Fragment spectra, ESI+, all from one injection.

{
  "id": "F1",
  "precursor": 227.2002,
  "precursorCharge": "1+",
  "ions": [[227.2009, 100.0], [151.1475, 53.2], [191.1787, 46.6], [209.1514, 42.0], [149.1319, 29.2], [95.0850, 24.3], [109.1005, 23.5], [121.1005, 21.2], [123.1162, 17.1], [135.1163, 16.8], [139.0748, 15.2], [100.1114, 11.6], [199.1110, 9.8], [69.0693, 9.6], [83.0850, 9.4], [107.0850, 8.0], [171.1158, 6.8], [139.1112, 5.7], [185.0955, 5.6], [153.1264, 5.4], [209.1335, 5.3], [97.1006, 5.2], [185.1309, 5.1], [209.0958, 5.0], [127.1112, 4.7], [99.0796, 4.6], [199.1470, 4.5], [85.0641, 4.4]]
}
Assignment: Ion C14H27O2+, likely [M+H]+ of C14H26O2; structure open. Confidence 0.92. Eluted at 8.6 min.
Peak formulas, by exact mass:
69.0693 C5H9+ loss of C9H18O2
83.0850 C6H11+ loss of C8H16O2
85.0641 C5H9O+ loss of C9H18O
95.0850 C7H11+ loss of C7H16O2
97.1006 C7H13+ loss of C7H14O2
99.0796 C6H11O+ loss of C8H16O
107.0850 C8H11+ loss of C6H16O2
109.1005 C8H13+ loss of C6H14O2
121.1005 C9H13+ loss of C5H14O2
123.1162 C9H15+ loss of C5H12O2
127.1112 C8H15O+ loss of C6H12O
139.1112 C9H15O+ loss of C5H12O
149.1319 C11H17+ loss of C3H10O2
151.1475 C11H19+ loss of C3H8O2
153.1264 C10H17O+ loss of C4H10O
191.1787 C14H23+ loss of 2 H2O
227.2009 C14H27O2+ precursor

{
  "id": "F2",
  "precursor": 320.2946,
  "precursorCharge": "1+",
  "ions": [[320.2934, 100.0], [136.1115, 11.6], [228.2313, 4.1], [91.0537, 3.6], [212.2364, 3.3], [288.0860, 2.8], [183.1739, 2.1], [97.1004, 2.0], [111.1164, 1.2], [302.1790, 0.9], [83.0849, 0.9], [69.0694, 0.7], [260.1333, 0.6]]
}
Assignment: Composition C21H38NO+; not identified further. Class: Benzene and substituted derivatives. Confidence 1.00. Eluted at 7.5 min.
Peak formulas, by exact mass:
69.0694 C5H9+
83.0849 C6H11+
91.0537 C7H7+
97.1004 C7H13+
111.1164 C8H15+
136.1115 C9H14N+ loss of C12H24O
183.1739 C12H23O+ loss of C9H15N
212.2364 C14H30N+ loss of C7H8O
228.2313 C14H30NO+ loss of C7H8
320.2934 C21H38NO+ precursor

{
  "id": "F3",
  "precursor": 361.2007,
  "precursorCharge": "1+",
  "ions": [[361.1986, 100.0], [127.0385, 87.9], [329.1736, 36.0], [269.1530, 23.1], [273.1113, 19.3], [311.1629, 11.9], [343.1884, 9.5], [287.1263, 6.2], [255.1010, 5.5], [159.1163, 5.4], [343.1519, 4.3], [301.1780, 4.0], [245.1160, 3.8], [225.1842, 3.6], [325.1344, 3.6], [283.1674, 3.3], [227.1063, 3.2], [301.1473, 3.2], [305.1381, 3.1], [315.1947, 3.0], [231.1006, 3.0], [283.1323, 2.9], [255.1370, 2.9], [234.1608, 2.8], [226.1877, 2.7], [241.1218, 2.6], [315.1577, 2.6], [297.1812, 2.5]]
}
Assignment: Composition C21H29O5+; not identified further. Confidence 0.99. Eluted at 7.5 min.
Peak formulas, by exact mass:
127.0385 C6H7O3+
159.1163 C12H15+
225.1842 C14H25O2+ loss of C7H4O3
245.1160 C15H17O3+ loss of C6H12O2
269.1530 C18H21O2+ loss of C3H8O3
273.1113 C16H17O4+ loss of C5H12O
287.1263 C17H19O4+ loss of C4H10O
301.1780 C19H25O3+ loss of C2H4O2
311.1629 C20H23O3+ loss of CH6O2
329.1736 C20H25O4+ loss of CH4O
343.1884 C21H27O4+ loss of H2O
361.1986 C21H29O5+ precursor

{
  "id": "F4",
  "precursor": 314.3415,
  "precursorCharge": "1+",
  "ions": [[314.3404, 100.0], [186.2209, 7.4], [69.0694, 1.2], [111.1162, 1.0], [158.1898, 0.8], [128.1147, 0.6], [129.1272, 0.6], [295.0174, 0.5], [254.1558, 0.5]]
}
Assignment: Ion C20H44NO+, likely [M]+ of C20H44NO; structure open. Confidence 0.77. Eluted at 8.2 min.
Peak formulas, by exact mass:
69.0694 C5H9+
111.1162 C8H15+
129.1272 C8H17O+ loss of C12H27N
158.1898 C10H24N+ loss of C10H20O
186.2209 C12H28N+ loss of C8H16O
314.3404 C20H44NO+ precursor
Structure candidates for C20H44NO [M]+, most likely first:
decyl-(8-hydroxyoctyl)-dimethylazanium, CCCCCCCCCC[N+](C)(C)CCCCCCCCO, p=0.17
other, p=0.83

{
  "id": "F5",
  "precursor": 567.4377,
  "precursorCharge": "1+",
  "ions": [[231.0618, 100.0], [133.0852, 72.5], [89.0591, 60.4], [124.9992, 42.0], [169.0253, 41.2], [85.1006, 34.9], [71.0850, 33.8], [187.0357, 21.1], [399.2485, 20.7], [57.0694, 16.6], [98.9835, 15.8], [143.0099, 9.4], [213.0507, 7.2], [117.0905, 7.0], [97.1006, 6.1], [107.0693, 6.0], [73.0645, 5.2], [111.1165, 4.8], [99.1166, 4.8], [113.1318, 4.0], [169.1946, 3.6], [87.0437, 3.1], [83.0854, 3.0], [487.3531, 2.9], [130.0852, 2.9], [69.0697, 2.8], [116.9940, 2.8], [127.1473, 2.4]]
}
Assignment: Ion C30H64O7P+, likely [M+H]+ of C30H63O7P; structure open. Class: Organic phosphoric acids and derivatives. Confidence 0.99. Eluted at 11.1 min.
Peak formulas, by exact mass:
57.0694 C4H9+
71.0850 C5H11+
73.0645 C4H9O+
85.1006 C6H13+
97.1006 C7H13+
98.9835 H4O4P+
99.1166 C7H15+
107.0693 C4H11O3+
111.1165 C8H15+
113.1318 C8H17+
117.0905 C6H13O2+
124.9992 C2H6O4P+
143.0099 C2H8O5P+
169.0253 C4H10O5P+
187.0357 C4H12O6P+
213.0507 C6H14O6P+
231.0618 C6H16O7P+
399.2485 C18H40O7P+ loss of C12H24

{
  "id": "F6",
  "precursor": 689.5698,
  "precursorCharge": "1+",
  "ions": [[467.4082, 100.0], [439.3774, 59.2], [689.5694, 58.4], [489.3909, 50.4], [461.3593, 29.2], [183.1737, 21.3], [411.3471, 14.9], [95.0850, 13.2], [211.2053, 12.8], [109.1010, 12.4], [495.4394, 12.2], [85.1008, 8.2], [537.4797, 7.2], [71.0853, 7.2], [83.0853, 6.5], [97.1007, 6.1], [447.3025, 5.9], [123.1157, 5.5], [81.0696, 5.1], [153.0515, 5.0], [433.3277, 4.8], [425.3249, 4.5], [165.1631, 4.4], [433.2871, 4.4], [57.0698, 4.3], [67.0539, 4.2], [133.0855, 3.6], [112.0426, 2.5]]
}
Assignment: Tentative composition C41H78NaO6+. Eluted at 13.9 min.
Peak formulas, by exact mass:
57.0698 C4H9+
67.0539 C5H7+
71.0853 C5H11+
81.0696 C6H9+
83.0853 C6H11+
85.1008 C6H13+
95.0850 C7H11+
97.1007 C7H13+
109.1010 C8H13+
123.1157 C9H15+
153.0515 C6H10NaO3+
165.1631 C12H21+
183.1737 C12H23O+
211.2053 C14H27O+
425.3249 C25H45O5+
433.3277 C25H46NaO4+
439.3774 C27H51O4+
461.3593 C27H50NaO4+
467.4082 C29H55O4+
495.4394 C31H59O4+ loss of C10H19NaO2
689.5694 C41H78NaO6+ precursor

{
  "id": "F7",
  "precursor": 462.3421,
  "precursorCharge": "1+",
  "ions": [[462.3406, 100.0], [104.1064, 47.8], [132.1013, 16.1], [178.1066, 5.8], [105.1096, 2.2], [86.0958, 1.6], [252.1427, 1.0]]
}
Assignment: Composition C24H48NO7+; not identified further. Confidence 0.90. Eluted at 8.5 min.
Peak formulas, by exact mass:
104.1064 C5H14NO+
132.1013 C6H14NO2+
178.1066 C7H16NO4+
462.3406 C24H48NO7+ precursor

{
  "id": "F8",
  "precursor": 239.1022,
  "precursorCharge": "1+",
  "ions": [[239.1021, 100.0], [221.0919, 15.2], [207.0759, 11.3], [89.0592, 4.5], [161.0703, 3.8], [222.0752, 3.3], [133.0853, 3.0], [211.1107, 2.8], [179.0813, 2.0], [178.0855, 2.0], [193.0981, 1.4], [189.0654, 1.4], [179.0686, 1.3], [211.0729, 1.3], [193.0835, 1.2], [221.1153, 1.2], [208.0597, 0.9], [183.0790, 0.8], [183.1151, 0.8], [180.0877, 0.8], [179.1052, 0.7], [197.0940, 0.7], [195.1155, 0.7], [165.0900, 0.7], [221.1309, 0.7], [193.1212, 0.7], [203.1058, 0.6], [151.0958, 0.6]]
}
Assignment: Composition C11H15N2O4+; not identified further. Confidence 1.00. Eluted at 3.7 min.
Peak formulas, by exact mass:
89.0592 C4H9O2+ loss of C7H6N2O2
161.0703 C9H9N2O+ loss of C2H6O3
165.0900 C10H13O2+ loss of CH2N2O2
178.0855 C10H12NO2+ loss of CH3NO2
179.0686 C10H11O3+ loss of CH4N2O
179.0813 C9H11N2O2+ loss of C2H4O2
189.0654 C10H9N2O2+ loss of CH6O2
207.0759 C10H11N2O3+ loss of CH4O
208.0597 C10H10NO4+ loss of CH5N
221.0919 C11H13N2O3+ loss of H2O
222.0752 C11H12NO4+ loss of NH3
239.1021 C11H15N2O4+ precursor

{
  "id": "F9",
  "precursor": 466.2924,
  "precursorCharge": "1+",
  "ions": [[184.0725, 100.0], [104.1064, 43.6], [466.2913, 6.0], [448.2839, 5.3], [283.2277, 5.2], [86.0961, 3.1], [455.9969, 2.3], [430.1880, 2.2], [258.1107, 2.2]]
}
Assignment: Lipid: LPC 14:1 (C22H44NO7P, [M+H]+). Eluted at 8.4 min.
Peak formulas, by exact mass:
104.1064 C5H14NO+
184.0725 C5H15NO4P+
466.2913 C22H45NO7P+ precursor

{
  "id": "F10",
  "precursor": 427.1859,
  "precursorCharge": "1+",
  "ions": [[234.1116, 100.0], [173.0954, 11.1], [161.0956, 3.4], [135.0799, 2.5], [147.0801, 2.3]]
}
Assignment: Tentative composition C23H27N2O6+. Confidence 0.83. Eluted at 7.0 min.
Peak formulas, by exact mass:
173.0954 C12H13O+
234.1116 C13H16NO3+ loss of C10H11NO3

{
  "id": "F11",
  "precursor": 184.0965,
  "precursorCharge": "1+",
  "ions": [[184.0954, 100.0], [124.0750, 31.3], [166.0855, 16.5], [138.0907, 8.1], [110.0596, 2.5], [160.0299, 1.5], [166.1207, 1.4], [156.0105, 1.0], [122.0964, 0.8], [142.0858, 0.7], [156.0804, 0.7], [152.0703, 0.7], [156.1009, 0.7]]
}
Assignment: Ion C9H14NO3+, likely [M+H]+ of C9H13NO3; structure open. Confidence 0.90. Eluted at 3.5 min.
Peak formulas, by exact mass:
110.0596 C6H8NO+ loss of C3H6O2
124.0750 C7H10NO+ loss of C2H4O2
138.0907 C8H12NO+ loss of CH2O2
166.0855 C9H12NO2+ loss of H2O
184.0954 C9H14NO3+ precursor
Structure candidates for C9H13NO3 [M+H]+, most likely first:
CC1(C)OC(=O)C2C(=O)NCCC21, p=0.07
O=C(O)CC12CCCN1C(=O)CC2 (in silico), p=0.04
other, p=0.89

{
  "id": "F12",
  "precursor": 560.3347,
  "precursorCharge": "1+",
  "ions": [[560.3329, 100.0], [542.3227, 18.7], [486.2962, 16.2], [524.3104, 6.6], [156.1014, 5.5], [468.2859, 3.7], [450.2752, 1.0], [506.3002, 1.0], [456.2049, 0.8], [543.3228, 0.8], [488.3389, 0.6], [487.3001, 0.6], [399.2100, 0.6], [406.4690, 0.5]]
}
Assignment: Ion C28H51NO8P+; neutral C28H50NO8P, RDBE 5; structure open. Eluted at 6.7 min.
Peak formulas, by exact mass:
156.1014 C8H14NO2+
450.2752 C25H41NO4P+ loss of C3H10O4
468.2859 C25H43NO5P+ loss of C3H8O3
486.2962 C25H45NO6P+ loss of C3H6O2
506.3002 C28H45NO5P+ loss of 3 H2O
524.3104 C28H47NO6P+ loss of 2 H2O
542.3227 C28H49NO7P+ loss of H2O
560.3329 C28H51NO8P+ precursor

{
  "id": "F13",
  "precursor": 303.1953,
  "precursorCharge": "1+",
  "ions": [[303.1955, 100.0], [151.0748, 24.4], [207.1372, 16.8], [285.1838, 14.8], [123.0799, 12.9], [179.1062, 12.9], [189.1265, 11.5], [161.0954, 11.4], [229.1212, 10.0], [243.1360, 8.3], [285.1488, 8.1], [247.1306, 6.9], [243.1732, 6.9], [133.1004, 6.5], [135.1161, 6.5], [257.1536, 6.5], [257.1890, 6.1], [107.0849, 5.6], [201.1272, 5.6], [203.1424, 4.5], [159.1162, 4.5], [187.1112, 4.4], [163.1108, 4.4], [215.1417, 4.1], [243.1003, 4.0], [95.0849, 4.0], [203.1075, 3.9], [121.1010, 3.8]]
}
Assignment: Composition C19H27O3+; not identified further. Confidence 1.00. Eluted at 8.5 min.
Peak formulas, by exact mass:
95.0849 C7H11+
107.0849 C8H11+ loss of C11H16O3
121.1010 C9H13+ loss of C10H14O3
123.0799 C8H11O+ loss of C11H16O2
133.1004 C10H13+ loss of C9H14O3
135.1161 C10H15+ loss of C9H12O3
151.0748 C9H11O2+ loss of C10H16O
159.1162 C12H15+ loss of C7H12O3
161.0954 C11H13O+ loss of C8H14O2
163.1108 C11H15O+ loss of C8H12O2
179.1062 C11H15O2+ loss of C8H12O
187.1112 C13H15O+ loss of C6H12O2
189.1265 C13H17O+ loss of C6H10O2
201.1272 C14H17O+ loss of C5H10O2
203.1424 C14H19O+ loss of C5H8O2
207.1372 C13H19O2+ loss of C6H8O
215.1417 C15H19O+ loss of C4H8O2
229.1212 C15H17O2+ loss of C4H10O
243.1360 C16H19O2+ loss of C3H8O
243.1732 C17H23O+ loss of C2H4O2
257.1890 C18H25O+ loss of CH2O2
285.1838 C19H25O2+ loss of H2O
303.1955 C19H27O3+ precursor

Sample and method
Source given for the study: environmental samples
Instrument: LTQ Orbitrap Elite
Sample: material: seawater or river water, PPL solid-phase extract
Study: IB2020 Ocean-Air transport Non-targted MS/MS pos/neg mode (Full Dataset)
